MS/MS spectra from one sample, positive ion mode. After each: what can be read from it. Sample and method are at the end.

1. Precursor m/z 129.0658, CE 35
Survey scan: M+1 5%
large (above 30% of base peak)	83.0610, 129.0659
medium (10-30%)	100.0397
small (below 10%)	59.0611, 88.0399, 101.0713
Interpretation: Ion C5H9N2O2+, likely [M+H]+ of C5H8N2O2; structure open. Class: Carboxylic acids and derivatives. tR 616 s.
Assigned peaks: m/z 129.0659 precursor | m/z 101.0713 C4H9N2O+ (CO lost) | m/z 100.0397 C4H6NO2+ (CH3N lost) | m/z 88.0399 C3H6NO2+ (C2H3N lost) | m/z 83.0610 C4H7N2+ (CH2O2 lost) | m/z 59.0611 C2H7N2+ (C3H2O2 lost)
Candidates for C5H8N2O2 [M+H]+, with the chance of each: 1,2,5,6-tetrahydropyrimidine-6-carboxylic acid, O=C(O)C1CC=NCN1 (10%) | 1,2,3,6-tetrahydropyrazine-2-carboxylic acid, O=C(O)C1CN=CCN1 (8%) | something else (82%)

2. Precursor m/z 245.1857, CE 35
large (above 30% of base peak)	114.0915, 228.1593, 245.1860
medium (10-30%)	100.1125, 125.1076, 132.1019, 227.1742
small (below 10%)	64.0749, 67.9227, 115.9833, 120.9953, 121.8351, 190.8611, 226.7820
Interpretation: Ion C12H25N2O3+, likely [M+H]+ of C12H24N2O3; structure open. tR 595 s.
Assigned peaks: m/z 245.1860 precursor | m/z 228.1593 C12H22NO3+ (NH3 lost) | m/z 132.1019 C6H14NO2+ | m/z 125.1076 C7H13N2+ | m/z 114.0915 C6H12NO+ | m/z 100.1125 C6H14N+
Candidates for C12H24N2O3 [M+H]+, with the chance of each: N-(6-aminohexanoyl)-6-aminohexanoic acid, NCCCCCC(=O)NCCCCCC(=O)O (48%) | 2-(6-aminohexanoylamino)-4-methylpentanoic acid, CC(C)CC(NC(=O)CCCCCN)C(=O)O (9%) | something else (43%)

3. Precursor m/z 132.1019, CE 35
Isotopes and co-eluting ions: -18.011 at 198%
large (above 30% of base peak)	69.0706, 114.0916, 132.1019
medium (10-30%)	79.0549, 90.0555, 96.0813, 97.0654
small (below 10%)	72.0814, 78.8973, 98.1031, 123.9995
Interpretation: C6H13NO2, [M+H]+: Aminocaproic acid or an isomer (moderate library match). NCCCCCC(=O)O. (Lipids and lipid-like molecules / Fatty Acyls). tR 706 s.
Assigned peaks: m/z 132.1019 precursor | m/z 114.0916 C6H12NO+ (H2O lost) | m/z 97.0654 C6H9O+ (H2O + NH3 lost) | m/z 96.0813 C6H10N+ (2 H2O lost) | m/z 79.0549 C6H7+ (2 H2O + NH3 lost) | m/z 69.0706 C5H9+ (CH5NO2 lost)

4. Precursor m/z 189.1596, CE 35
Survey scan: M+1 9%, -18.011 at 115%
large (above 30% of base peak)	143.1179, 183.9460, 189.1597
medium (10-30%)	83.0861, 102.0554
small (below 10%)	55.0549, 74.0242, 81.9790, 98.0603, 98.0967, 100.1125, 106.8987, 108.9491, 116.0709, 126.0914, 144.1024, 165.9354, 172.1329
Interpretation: Composition C9H21N2O2+; not identified further. tR 532 s.
Assigned peaks: m/z 189.1597 precursor | m/z 172.1329 C9H18NO2+ (NH3 lost) | m/z 143.1179 C7H15N2O+ (C2H6O lost) | m/z 126.0914 C7H12NO+ (C2H9NO lost) | m/z 116.0709 C5H10NO2+ (C4H11N lost) | m/z 102.0554 C4H8NO2+ (C5H13N lost) | m/z 100.1125 C6H14N+ (C3H7NO2 lost) | m/z 98.0967 C6H12N+ (C3H9NO2 lost) | m/z 83.0861 C6H11+ | m/z 74.0242 C2H4NO2+ | m/z 55.0549 C4H7+

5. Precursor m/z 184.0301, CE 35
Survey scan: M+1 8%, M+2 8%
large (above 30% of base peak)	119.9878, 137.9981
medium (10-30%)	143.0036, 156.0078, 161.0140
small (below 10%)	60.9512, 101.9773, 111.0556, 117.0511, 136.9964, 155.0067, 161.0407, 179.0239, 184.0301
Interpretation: No annotation. tR 672 s.

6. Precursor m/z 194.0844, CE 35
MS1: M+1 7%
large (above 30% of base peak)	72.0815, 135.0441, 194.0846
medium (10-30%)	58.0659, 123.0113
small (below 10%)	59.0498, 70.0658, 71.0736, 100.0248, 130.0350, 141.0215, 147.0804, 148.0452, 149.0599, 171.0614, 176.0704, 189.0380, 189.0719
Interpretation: Composition C7H16NO3S+; not identified further. This ion alone may not settle the call. tR 688 s.
Assigned peaks: m/z 194.0846 precursor | m/z 123.0113 C3H7O3S+ (C4H9N lost) | m/z 72.0815 C4H10N+ | m/z 58.0659 C3H8N+

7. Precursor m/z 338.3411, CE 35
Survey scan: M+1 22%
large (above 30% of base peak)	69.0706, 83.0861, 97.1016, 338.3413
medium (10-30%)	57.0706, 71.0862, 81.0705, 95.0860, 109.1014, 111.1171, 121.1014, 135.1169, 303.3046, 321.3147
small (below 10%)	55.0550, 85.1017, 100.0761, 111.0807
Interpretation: Composition C22H44NO+; not identified further. Class: Fatty Acyls. tR 490 s.
Assigned peaks: m/z 338.3413 precursor | m/z 303.3046 C22H39+ (H2O + NH3 lost) | m/z 135.1169 C10H15+ | m/z 121.1014 C9H13+ | m/z 111.1171 C8H15+ | m/z 111.0807 C7H11O+ | m/z 109.1014 C8H13+ | m/z 100.0761 C5H10NO+ | m/z 97.1016 C7H13+ | m/z 95.0860 C7H11+ | m/z 85.1017 C6H13+ | m/z 83.0861 C6H11+ | m/z 81.0705 C6H9+ | m/z 71.0862 C5H11+ | m/z 69.0706 C5H9+ | m/z 57.0706 C4H9+ | m/z 55.0550 C4H7+

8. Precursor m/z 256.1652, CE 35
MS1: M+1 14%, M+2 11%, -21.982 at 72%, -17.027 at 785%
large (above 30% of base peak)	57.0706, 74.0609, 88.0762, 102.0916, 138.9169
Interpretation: Composition C12H22N3O3+; not identified further. This ion alone may not settle the call. tR 313 s.
Assigned peaks: m/z 102.0916 C5H12NO+ | m/z 88.0762 C4H10NO+ | m/z 74.0609 C3H8NO+ | m/z 57.0706 C4H9+

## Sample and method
Instrument: Q Exactive
Study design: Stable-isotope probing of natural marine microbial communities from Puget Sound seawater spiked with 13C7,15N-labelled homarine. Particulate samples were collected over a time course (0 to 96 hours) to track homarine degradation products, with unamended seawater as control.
Run details: run type: blank; method: HILIC positive mode DDA
Study: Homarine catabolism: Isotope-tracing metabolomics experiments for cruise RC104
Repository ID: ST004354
